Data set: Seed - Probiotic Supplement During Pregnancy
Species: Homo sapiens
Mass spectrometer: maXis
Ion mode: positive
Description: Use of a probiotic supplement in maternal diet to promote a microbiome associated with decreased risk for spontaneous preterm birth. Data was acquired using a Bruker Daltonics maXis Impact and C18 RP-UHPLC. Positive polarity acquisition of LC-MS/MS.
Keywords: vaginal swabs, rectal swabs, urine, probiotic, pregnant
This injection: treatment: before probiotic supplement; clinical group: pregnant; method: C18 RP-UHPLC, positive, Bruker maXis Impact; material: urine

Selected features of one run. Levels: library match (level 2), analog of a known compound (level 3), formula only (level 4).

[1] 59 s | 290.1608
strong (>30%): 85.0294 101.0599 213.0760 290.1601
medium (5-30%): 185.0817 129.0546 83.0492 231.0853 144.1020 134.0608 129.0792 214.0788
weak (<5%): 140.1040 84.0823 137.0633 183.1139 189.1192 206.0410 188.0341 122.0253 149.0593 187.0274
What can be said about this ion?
CAR 6:1;O2, C13H23NO6, [M+H]+; acylcarnitine by its class-specific fragments.
Peak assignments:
  83.0492 C5H7O+
  85.0294 C4H5O2+
  101.0599 C5H9O2+
  129.0546 C6H9O3+
  134.0608 C8H8NO+
  144.1020 C7H14NO2+
  185.0817 C9H13O4+
  213.0760 C10H13O5+ (C3H11NO lost)
  290.1601 C13H24NO6+ (precursor)

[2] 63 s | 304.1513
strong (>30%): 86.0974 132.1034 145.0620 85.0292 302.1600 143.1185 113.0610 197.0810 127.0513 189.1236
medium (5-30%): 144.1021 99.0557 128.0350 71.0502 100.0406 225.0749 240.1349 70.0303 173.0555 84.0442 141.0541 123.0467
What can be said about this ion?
Ion C12H22N3O6+, likely [M+H]+ of C12H21N3O6; structure open.
Peak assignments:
  71.0502 C4H7O+
  84.0442 C4H6NO+
  85.0292 C4H5O2+
  86.0974 C5H12N+
  99.0557 C4H7N2O+
  100.0406 C4H6NO2+
  113.0610 C6H9O2+
  127.0513 C5H7N2O2+
  128.0350 C5H6NO3+
  132.1034 C6H14NO2+
  143.1185 C7H15N2O+
  144.1021 C7H14NO2+
  145.0620 C5H9N2O3+
  189.1236 C8H17N2O3+
  197.0810 C10H13O4+
  225.0749 C9H11N3O4+•
  240.1349 C11H18N3O3+ (CH2O2 + H2O lost)

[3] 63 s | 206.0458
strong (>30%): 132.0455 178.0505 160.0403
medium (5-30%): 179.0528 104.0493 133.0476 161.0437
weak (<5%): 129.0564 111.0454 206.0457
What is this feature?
C10H7NO4, seen as [M+H]+. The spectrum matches xanthurenic acid, O=C(O)c1cc(O)c2cccc(O)c2n1 (MSI level 2). Class: Organoheterocyclic compounds / Quinolines and derivatives.
Peak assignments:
  104.0493 C7H6N+
  132.0455 C8H6NO+ (C2H2O3 lost)
  160.0403 C9H6NO2+ (CH2O2 lost)
  178.0505 C9H8NO3+ (CO lost)
  206.0457 C10H8NO4+ (precursor)

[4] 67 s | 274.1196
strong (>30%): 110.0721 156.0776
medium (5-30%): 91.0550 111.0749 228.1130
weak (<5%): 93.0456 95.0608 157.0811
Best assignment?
[M+H]+ of C14H15N3O3; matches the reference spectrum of O=C(Cc1ccccc1)NC(Cc1cnc[nH]1)C(=O)O.
Peak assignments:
  91.0550 C7H7+ benzyl/tropylium
  93.0456 C5H5N2+
  95.0608 C5H7N2+
  110.0721 C5H8N3+ histidine immonium
  156.0776 C6H10N3O2+ from *NC(Cc1cnc[nH]1)C(=O)O

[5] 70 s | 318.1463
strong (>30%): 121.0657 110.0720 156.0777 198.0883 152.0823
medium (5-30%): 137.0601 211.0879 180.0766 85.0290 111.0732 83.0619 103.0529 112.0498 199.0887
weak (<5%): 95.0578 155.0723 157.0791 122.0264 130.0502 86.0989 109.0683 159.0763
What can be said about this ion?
Ion C16H20N3O4+, likely [M+H]+ of C16H19N3O4; structure open. Likely class: Carboxylic acids and derivatives.
Peak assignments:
  85.0290 C4H5O2+
  110.0720 C5H8N3+
  121.0657 C8H9O+
  137.0601 C8H9O2+
  152.0823 C7H10N3O+
  156.0777 C6H10N3O2+
  198.0883 C8H12N3O3+
  211.0879 C13H11N2O+
